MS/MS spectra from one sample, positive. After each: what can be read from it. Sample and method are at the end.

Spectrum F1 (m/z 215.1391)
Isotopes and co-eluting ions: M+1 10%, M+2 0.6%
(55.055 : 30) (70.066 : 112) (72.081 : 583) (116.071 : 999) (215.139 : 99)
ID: Peaks explained: 116.071 C5H10NO2+, 72.081 C4H10N+, 70.066 C4H8N+, 55.055 C4H7+. [M+H]+, C10H18N2O3, CC(C)C(N)C(=O)N1CCCC1C(=O)O, Valylproline [level 2]. Retention time: 136 s. Collision energy 30.

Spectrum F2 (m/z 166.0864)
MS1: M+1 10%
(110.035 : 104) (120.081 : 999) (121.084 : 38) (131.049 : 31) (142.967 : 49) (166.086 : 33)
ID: Composition C9H12NO2+; not identified further. Likely class: Carboxylic acids and derivatives. Estimated probability 1.00. Retention time: 135 s. Collision energy 30.

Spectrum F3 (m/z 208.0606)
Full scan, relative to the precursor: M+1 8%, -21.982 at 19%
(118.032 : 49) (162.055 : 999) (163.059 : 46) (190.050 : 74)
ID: Peaks explained: 190.050 C10H8NO3+, 162.055 C9H8NO2+. C10H10NO4+; most likely C10H9NO4 as [M+H]+. No structure assigned. Estimated probability 0.90. Retention time: 137 s. Collision energy 30.

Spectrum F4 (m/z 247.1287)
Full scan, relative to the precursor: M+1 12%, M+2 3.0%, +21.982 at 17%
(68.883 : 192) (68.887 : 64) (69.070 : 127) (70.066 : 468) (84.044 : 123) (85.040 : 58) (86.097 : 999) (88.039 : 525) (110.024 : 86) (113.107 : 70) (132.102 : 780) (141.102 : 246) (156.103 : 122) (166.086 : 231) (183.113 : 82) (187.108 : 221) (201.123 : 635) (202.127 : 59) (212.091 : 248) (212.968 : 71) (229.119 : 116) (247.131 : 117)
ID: Main product ions: 132.102 C6H14NO2+, 86.097 C5H12N+. [M+H]+ of C10H18N2O5. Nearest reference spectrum aspartylleucine, CC(C)CC(NC(=O)C(N)CC(=O)O)C(=O)O; the fit is partial, so an isomer is as likely. Class: Carboxylic acids and derivatives. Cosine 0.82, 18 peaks. Retention time: 124 s. Collision energy 30.

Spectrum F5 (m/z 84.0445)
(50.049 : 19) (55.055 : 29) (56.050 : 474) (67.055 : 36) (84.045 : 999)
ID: Composition C4H6NO+; not identified further. Possibly formed in the source. Estimated probability 0.99. Retention time: 127 s. Collision energy 30.

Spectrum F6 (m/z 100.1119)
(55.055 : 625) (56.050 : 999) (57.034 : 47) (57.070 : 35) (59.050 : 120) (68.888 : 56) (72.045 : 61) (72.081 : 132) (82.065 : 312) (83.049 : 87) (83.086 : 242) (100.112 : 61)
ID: C6H14N+; most likely C6H13N as [M+H]+. No structure assigned. Estimated probability 0.97. Retention time: 124 s. Collision energy 30.
Structure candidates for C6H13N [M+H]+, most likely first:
44% Cyclohexylamine, NC1CCCCC1
56% other

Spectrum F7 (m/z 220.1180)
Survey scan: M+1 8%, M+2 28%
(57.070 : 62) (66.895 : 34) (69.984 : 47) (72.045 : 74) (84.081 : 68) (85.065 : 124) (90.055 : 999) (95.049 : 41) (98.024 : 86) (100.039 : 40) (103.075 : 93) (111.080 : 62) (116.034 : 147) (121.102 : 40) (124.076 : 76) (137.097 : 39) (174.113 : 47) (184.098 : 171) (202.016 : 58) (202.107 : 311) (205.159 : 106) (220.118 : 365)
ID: Peaks explained: 202.107 C9H16NO4+, 116.034 C4H6NO3+, 103.075 C5H11O2+, 98.024 C4H4NO2+, 90.055 C3H8NO2+, 85.065 C5H9O+. Level 2: pantothenic acid | C9H17NO5 | [M+H]+ | CC(C)(CO)C(O)C(=O)NCCC(=O)O. (Organic oxygen compounds / Organooxygen compounds). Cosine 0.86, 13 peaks. Retention time: 136 s. Collision energy 30.

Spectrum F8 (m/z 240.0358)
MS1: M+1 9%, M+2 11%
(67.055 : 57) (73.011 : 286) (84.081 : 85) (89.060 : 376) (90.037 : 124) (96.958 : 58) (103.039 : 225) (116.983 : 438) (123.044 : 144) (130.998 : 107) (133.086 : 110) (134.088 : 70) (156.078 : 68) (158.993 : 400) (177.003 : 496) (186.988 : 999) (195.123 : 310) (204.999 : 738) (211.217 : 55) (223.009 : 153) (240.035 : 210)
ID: C7H14NO4S2+; most likely C7H10O4S2 as [M+NH4]+. No structure assigned. Estimated probability 0.84. Retention time: 136 s. Collision energy 30.

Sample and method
MS platform: Thermo Scientific Q Exactive Plus
MassIVE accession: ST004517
